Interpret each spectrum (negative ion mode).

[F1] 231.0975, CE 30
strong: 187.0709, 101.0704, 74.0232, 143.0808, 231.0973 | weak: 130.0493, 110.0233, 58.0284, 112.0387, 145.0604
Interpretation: Ion C9H15N2O5-, likely [M-H]- of C9H16N2O5; structure open. Likely class: Carboxylic acids and derivatives. Elutes at 457 s.
Chance of each structure for C9H16N2O5 [M-H]-: 2-[[(2S)-2-acetamidopropanoyl]amino]-3-hydroxybutanoic acid, CC(=O)NC(C)C(=O)NC(C(=O)O)C(C)O (in silico) (14%); something else (86%)
Peak assignments: 231.0973: C9H15N2O5- (precursor); 187.0709: C7H11N2O4-; 143.0808: C6H11N2O2-; 130.0493: C5H8NO3-; 112.0387: C5H6NO2-; 110.0233: C5H4NO2-; 101.0704: C4H9N2O-; 74.0232: C2H4NO2-; 58.0284: C2H4NO-

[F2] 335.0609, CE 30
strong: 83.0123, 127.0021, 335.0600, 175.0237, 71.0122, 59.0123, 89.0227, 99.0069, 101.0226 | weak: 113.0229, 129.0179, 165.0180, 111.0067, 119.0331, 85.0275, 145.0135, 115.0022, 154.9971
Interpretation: Ion C12H15O11-, likely [M-H]- of C12H16O11; structure open. Elutes at 481 s.
Peak assignments: 335.0600: C12H15O11- (precursor); 175.0237: C6H7O6-; 165.0180: C8H5O4-; 145.0135: C5H5O5-; 129.0179: C5H5O4-; 127.0021: C5H3O4-; 119.0331: C4H7O4-; 115.0022: C4H3O4-; 113.0229: C5H5O3-; 111.0067: C5H3O3-; 101.0226: C4H5O3-; 99.0069: C4H3O3-; 89.0227: C3H5O3-; 85.0275: C4H5O2-; 83.0123: C4H3O2-; 71.0122: C3H3O2-; 59.0123: C2H3O2-

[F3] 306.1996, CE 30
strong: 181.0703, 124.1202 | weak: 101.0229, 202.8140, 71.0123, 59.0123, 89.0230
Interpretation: Unassigned. Elutes at 477 s.

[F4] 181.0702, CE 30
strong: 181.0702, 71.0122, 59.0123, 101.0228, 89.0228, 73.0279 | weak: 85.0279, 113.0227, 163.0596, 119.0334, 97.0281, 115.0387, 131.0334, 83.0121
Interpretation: [M-H]- of C6H14O6. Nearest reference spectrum Mannitol, OCC(O)C(O)C(O)C(O)CO; the fit is partial, so an isomer is as likely. Class: Organic oxygen compounds / Organooxygen compounds. Elutes at 467 s.
Peak assignments: 181.0702: C6H13O6- (precursor); 163.0596: C6H11O5-; 131.0334: C5H7O4-; 119.0334: C4H7O4-; 115.0387: C5H7O3-; 113.0227: C5H5O3-; 101.0228: C4H5O3-; 97.0281: C5H5O2-; 89.0228: C3H5O3-; 85.0279: C4H5O2-; 83.0121: C4H3O2-; 73.0279: C3H5O2-; 71.0122: C3H3O2-; 59.0123: C2H3O2-

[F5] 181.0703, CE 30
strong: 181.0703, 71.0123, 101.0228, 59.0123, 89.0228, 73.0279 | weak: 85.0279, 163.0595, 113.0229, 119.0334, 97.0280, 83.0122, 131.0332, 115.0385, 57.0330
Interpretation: C6H14O6, [M-H]-: Mannitol or an isomer (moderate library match). OCC(O)C(O)C(O)C(O)CO. Class: Organic oxygen compounds / Organooxygen compounds. Elutes at 493 s.
Peak assignments: 181.0703: C6H13O6- (precursor); 163.0595: C6H11O5-; 131.0332: C5H7O4-; 119.0334: C4H7O4-; 115.0385: C5H7O3-; 113.0229: C5H5O3-; 101.0228: C4H5O3-; 97.0280: C5H5O2-; 89.0228: C3H5O3-; 85.0279: C4H5O2-; 83.0122: C4H3O2-; 73.0279: C3H5O2-; 71.0123: C3H3O2-; 59.0123: C2H3O2-; 57.0330: C3H5O-

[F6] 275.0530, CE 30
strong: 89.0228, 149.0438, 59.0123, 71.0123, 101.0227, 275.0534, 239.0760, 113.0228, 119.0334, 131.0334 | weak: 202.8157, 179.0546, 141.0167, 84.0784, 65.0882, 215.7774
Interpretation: Tentative composition C8H16ClO8-. Elutes at 500 s.
Chance of each structure for C8H16O8 [M+Cl]-: OCC(O)C(O)C1OC(O)(CO)C(O)C1O (30%); OCC(O)C1OC(O)C(O)(CO)C(O)C1O (4%); glycero-galacto-Octulose, OCC(O)C1OC(O)(CO)C(O)C(O)C1O (3%); something else (63%)
Peak assignments: 275.0534: C8H16ClO8- (precursor); 239.0760: C8H15O8-; 179.0546: C6H11O6-; 149.0438: C5H9O5-; 141.0167: C6H5O4-; 131.0334: C5H7O4-; 119.0334: C4H7O4-; 113.0228: C5H5O3-; 101.0227: C4H5O3-; 89.0228: C3H5O3-; 71.0123: C3H3O2-; 59.0123: C2H3O2-

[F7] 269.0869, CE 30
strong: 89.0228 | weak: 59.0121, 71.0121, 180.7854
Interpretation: The ion is C9H17O9-. Elutes at 451 s.
Peak assignments: 89.0228: C3H5O3-; 71.0121: C3H3O2-; 59.0121: C2H3O2-

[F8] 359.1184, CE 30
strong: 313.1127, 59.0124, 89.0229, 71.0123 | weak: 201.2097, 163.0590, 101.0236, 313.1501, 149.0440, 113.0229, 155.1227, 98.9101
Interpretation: The ion is C12H23O12-. Elutes at 511 s.
Peak assignments: 313.1127: C11H21O10-; 163.0590: C6H11O5-; 149.0440: C5H9O5-; 113.0229: C5H5O3-; 101.0236: C4H5O3-; 89.0229: C3H5O3-; 71.0123: C3H3O2-; 59.0124: C2H3O2-

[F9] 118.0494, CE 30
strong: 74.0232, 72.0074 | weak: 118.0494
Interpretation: [M-H]- of C4H9NO3: threonine, CC(O)C(N)C(=O)O. Likely class: Carboxylic acids and derivatives. Elutes at 505 s.
Chance of each structure for C4H9NO3 [M-H]-: threonine, CC(O)C(N)C(=O)O (93%); something else (7%)
Peak assignments: 118.0494: C4H8NO3- (precursor); 74.0232: C2H4NO2- glycinate; 72.0074: C2H2NO2-

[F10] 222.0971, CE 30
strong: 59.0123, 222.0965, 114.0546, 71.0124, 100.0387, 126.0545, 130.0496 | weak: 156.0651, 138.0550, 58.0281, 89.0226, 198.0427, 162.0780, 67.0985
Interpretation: Ion C8H16NO6-, likely [M-H]- of C8H17NO6; structure open. Likely class: Organooxygen compounds. Elutes at 443 s.
Chance of each structure for C8H17NO6 [M-H]-: N-(1,3,4,5,6-pentahydroxyhexan-2-yl)acetamide, CC(=O)NC(CO)C(O)C(O)C(O)CO (41%); N-[(2S,3R,4R,5R)-2,3,4,5,6-pentahydroxyhexyl]acetamide, CC(=O)NCC(O)C(O)C(O)C(O)CO (3%); CC(=O)NC(CO)C(O)C(CO)OCO (3%); something else (53%)
Peak assignments: 222.0965: C8H16NO6- (precursor); 156.0651: C7H10NO3-; 138.0550: C7H8NO2-; 130.0496: C5H8NO3-; 126.0545: C6H8NO2-; 114.0546: C5H8NO2-; 100.0387: C4H6NO2-; 89.0226: C3H5O3-; 71.0124: C3H3O2-; 59.0123: C2H3O2-; 58.0281: C2H4NO-

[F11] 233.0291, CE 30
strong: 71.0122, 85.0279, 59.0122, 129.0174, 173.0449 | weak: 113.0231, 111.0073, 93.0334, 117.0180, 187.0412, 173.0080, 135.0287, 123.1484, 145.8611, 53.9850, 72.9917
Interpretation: Best formula C8H10O8 as [M-H]-; not identified further. Elutes at 459 s.
Peak assignments: 173.0080: C6H5O6-; 135.0287: C4H7O5-; 129.0174: C5H5O4-; 117.0180: C4H5O4-; 113.0231: C5H5O3-; 111.0073: C5H3O3-; 93.0334: C6H5O-; 85.0279: C4H5O2-; 72.9917: C2HO3-; 71.0122: C3H3O2-; 59.0122: C2H3O2-

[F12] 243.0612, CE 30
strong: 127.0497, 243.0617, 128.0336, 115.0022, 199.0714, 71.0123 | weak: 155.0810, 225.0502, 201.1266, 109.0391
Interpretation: The ion is C9H11N2O6-. Likely class: Peptidomimetics. Elutes at 482 s.
Peak assignments: 243.0617: C9H11N2O6- (precursor); 225.0502: C9H9N2O5-; 199.0714: C8H11N2O4-; 155.0810: C7H11N2O2-; 128.0336: C5H6NO3-; 127.0497: C5H7N2O2-; 115.0022: C4H3O4-; 71.0123: C3H3O2-

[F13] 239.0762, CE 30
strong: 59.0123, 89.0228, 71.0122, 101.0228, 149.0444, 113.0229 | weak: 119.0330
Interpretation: The ion is C8H15O8-. Elutes at 498 s.
Peak assignments: 149.0444: C5H9O5-; 119.0330: C4H7O4-; 113.0229: C5H5O3-; 101.0228: C4H5O3-; 89.0228: C3H5O3-; 71.0122: C3H3O2-; 59.0123: C2H3O2-

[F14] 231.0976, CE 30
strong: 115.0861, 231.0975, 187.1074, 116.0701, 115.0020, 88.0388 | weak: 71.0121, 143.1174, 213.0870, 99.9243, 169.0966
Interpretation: The ion is C9H15N2O5-. Likely class: Carboxylic acids and derivatives. Elutes at 506 s.
Peak assignments: 231.0975: C9H15N2O5- (precursor); 213.0870: C9H13N2O4-; 187.1074: C8H15N2O3-; 143.1174: C7H15N2O-; 116.0701: C5H10NO2-; 115.0861: C5H11N2O-; 115.0020: C4H3O4-; 88.0388: C3H6NO2-; 71.0121: C3H3O2-

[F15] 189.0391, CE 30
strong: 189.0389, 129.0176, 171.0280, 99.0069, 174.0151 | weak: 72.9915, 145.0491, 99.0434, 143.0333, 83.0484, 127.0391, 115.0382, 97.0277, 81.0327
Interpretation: The ion is C7H9O6-. Elutes at 443 s.
Peak assignments: 189.0389: C7H9O6- (precursor); 171.0280: C7H7O5-; 145.0491: C6H9O4-; 143.0333: C6H7O4-; 129.0176: C5H5O4-; 127.0391: C6H7O3-; 115.0382: C5H7O3-; 99.0434: C5H7O2-; 99.0069: C4H3O3-; 97.0277: C5H5O2-; 83.0484: C5H7O-; 81.0327: C5H5O-; 72.9915: C2HO3-

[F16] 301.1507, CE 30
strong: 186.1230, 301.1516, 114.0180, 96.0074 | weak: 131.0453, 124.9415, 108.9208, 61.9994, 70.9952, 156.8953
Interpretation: The ion is C12H21N4O5-. Elutes at 510 s.
Peak assignments: 301.1516: C12H21N4O5- (precursor); 186.1230: C8H16N3O2-; 131.0453: C4H7N2O3-; 114.0180: C4H4NO3-; 96.0074: C4H2NO2-

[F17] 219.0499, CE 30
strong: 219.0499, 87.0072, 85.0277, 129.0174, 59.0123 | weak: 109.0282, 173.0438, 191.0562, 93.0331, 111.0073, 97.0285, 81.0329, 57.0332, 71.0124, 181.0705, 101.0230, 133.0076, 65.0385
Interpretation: The ion is C8H11O7-. Elutes at 507 s.
Peak assignments: 219.0499: C8H11O7- (precursor); 191.0562: C7H11O6-; 173.0438: C7H9O5-; 129.0174: C5H5O4-; 111.0073: C5H3O3-; 109.0282: C6H5O2-; 101.0230: C4H5O3-; 97.0285: C5H5O2-; 93.0331: C6H5O-; 87.0072: C3H3O3-; 85.0277: C4H5O2-; 81.0329: C5H5O-; 71.0124: C3H3O2-; 65.0385: C5H5-; 59.0123: C2H3O2-; 57.0332: C3H5O-

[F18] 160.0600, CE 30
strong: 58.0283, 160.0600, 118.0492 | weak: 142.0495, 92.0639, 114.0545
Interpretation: The ion is C6H10NO4-. Elutes at 493 s.
Peak assignments: 160.0600: C6H10NO4- (precursor); 142.0495: C6H8NO3-; 118.0492: C4H8NO3-; 114.0545: C5H8NO2-; 58.0283: C2H4NO-

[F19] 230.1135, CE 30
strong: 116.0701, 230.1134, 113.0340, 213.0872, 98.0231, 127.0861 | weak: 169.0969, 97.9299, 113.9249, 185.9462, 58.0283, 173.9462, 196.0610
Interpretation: The ion is C9H16N3O4-. Likely class: Carboxylic acids and derivatives. Elutes at 495 s.
Peak assignments: 230.1134: C9H16N3O4- (precursor); 213.0872: C9H13N2O4-; 169.0969: C8H13N2O2-; 127.0861: C6H11N2O-; 116.0701: C5H10NO2-; 113.0340: C4H5N2O2-; 98.0231: C4H4NO2-; 58.0283: C2H4NO-

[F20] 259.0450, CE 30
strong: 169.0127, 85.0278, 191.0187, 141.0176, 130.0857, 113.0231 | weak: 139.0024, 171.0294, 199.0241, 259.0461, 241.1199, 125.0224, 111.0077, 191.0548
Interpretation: The ion is best explained as C10H11O8-. Elutes at 479 s.
Peak assignments: 259.0461: C10H11O8- (precursor); 199.0241: C8H7O6-; 191.0187: C6H7O7-; 171.0294: C7H7O5-; 169.0127: C7H5O5-; 141.0176: C6H5O4-; 113.0231: C5H5O3-; 85.0278: C4H5O2-

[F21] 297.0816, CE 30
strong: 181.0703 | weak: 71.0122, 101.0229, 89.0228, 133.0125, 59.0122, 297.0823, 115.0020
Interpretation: Ion C10H17O10-, likely [M-H]- of C10H18O10; structure open. Elutes at 499 s.
Chance of each structure for C10H18O10 [M-H]-: O=C(O)CC(OCC(O)C(O)C(O)C(O)CO)C(=O)O (25%); O=C(O)CC(O)C(=O)OCC(O)C(O)C(O)C(O)CO (22%); O=C(CC(O)C(=O)O)OCC(O)C(O)C(O)C(O)CO (11%); something else (42%)
Peak assignments: 297.0823: C10H17O10- (precursor); 181.0703: C6H13O6-; 101.0229: C4H5O3-; 89.0228: C3H5O3-; 71.0122: C3H3O2-

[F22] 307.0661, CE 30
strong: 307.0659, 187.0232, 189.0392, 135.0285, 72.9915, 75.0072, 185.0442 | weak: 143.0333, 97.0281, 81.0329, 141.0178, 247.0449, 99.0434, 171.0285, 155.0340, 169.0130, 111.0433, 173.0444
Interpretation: The ion is C11H15O10-. This ion alone may not settle the call. Elutes at 493 s.
Peak assignments: 307.0659: C11H15O10- (precursor); 247.0449: C9H11O8-; 189.0392: C7H9O6-; 187.0232: C7H7O6-; 185.0442: C8H9O5-; 173.0444: C7H9O5-; 171.0285: C7H7O5-; 169.0130: C7H5O5-; 155.0340: C7H7O4-; 143.0333: C6H7O4-; 141.0178: C6H5O4-; 135.0285: C4H7O5-; 111.0433: C6H7O2-; 99.0434: C5H7O2-; 97.0281: C5H5O2-; 81.0329: C5H5O-; 75.0072: C2H3O3-; 72.9915: C2HO3-

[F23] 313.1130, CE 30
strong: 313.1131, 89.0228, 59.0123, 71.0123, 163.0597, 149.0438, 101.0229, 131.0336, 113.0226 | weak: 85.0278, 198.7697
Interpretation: The ion is C11H21O10-. Elutes at 509 s.
Peak assignments: 313.1131: C11H21O10- (precursor); 163.0597: C6H11O5-; 149.0438: C5H9O5-; 131.0336: C5H7O4-; 113.0226: C5H5O3-; 101.0229: C4H5O3-; 89.0228: C3H5O3-; 85.0278: C4H5O2-; 71.0123: C3H3O2-; 59.0123: C2H3O2-

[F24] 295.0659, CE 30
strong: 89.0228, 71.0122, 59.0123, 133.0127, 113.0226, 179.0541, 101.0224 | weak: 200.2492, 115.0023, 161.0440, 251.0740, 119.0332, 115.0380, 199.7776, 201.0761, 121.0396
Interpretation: Ion C10H15O10-, likely [M-H]- of C10H16O10; structure open. Elutes at 486 s.
Chance of each structure for C10H16O10 [M-H]-: Malic acid-1-O-glucopyranoside, O=C(O)CC(OC1OC(CO)C(O)C(O)C1O)C(=O)O (11%); O=C(O)CC(O)C(=O)OCC1(O)OC(CO)C(O)C1O (in silico) (7%); O=C(O)CC(O)C(=O)OCC1OC(O)C(O)C(O)C1O (7%); O=CC(OC(=O)C(O)CC(=O)O)C(O)C(O)C(O)CO (5%); something else (70%)
Peak assignments: 251.0740: C9H15O8-; 179.0541: C6H11O6-; 161.0440: C6H9O5-; 133.0127: C4H5O5-; 119.0332: C4H7O4-; 115.0380: C5H7O3-; 115.0023: C4H3O4-; 113.0226: C5H5O3-; 101.0224: C4H5O3-; 89.0228: C3H5O3-; 71.0122: C3H3O2-; 59.0123: C2H3O2-

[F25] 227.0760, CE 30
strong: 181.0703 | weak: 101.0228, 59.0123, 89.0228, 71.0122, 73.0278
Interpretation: The ion is C7H15O8-. Likely class: Organooxygen compounds. Elutes at 474 s.
Peak assignments: 181.0703: C6H13O6-; 101.0228: C4H5O3-; 89.0228: C3H5O3-; 71.0122: C3H3O2-; 59.0123: C2H3O2-

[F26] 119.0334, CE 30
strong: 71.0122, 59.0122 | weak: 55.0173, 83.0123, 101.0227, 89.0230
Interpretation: The ion is C4H7O4-. Elutes at 460 s.
Peak assignments: 101.0227: C4H5O3-; 83.0123: C4H3O2-; 71.0122: C3H3O2-; 59.0122: C2H3O2-; 55.0173: C3H3O-

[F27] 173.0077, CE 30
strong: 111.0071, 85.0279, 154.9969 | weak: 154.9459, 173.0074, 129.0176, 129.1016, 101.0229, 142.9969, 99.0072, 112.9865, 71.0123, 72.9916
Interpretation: The ion is C6H5O6-. May be an in-source fragment. Elutes at 484 s.
Peak assignments: 173.0074: C6H5O6- (precursor); 142.9969: C5H3O5-; 129.0176: C5H5O4-; 112.9865: C4HO4-; 111.0071: C5H3O3-; 101.0229: C4H5O3-; 99.0072: C4H3O3-; 85.0279: C4H5O2-; 71.0123: C3H3O2-

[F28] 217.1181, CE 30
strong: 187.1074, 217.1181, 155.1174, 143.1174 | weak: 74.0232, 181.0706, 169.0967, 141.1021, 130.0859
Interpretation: Ion C9H17N2O4-, likely [M-H]- of C9H18N2O4; structure open. Likely class: Carboxylic acids and derivatives. Elutes at 481 s.
Chance of each structure for C9H18N2O4 [M-H]-: Leu-Ser, CC(C)CC(N)C(=O)NC(CO)C(=O)O (16%); isoleucylserine, CCC(C)C(N)C(=O)NC(CO)C(=O)O (11%); something else (73%)
Peak assignments: 217.1181: C9H17N2O4- (precursor); 187.1074: C8H15N2O3-; 169.0967: C8H13N2O2-; 155.1174: C8H15N2O-; 143.1174: C7H15N2O-; 141.1021: C7H13N2O-; 130.0859: C6H12NO2-; 74.0232: C2H4NO2-

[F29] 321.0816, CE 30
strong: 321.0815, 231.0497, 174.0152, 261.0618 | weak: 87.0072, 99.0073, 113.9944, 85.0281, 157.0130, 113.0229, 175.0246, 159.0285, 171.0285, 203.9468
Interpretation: The ion is C12H17O10-. Elutes at 508 s.
Peak assignments: 321.0815: C12H17O10- (precursor); 261.0618: C10H13O8-; 231.0497: C9H11O7-; 175.0246: C6H7O6-; 171.0285: C7H7O5-; 159.0285: C6H7O5-; 157.0130: C6H5O5-; 113.0229: C5H5O3-; 99.0073: C4H3O3-; 87.0072: C3H3O3-; 85.0281: C4H5O2-

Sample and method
Organism: Homo sapiens
Instrument: Thermo Q Exactive Plus Orbitrap
Time: time point 5
Method: HILIC, negative mode
Material: jejunum lumen supernatant
This injection: factor: Time point 5
Study: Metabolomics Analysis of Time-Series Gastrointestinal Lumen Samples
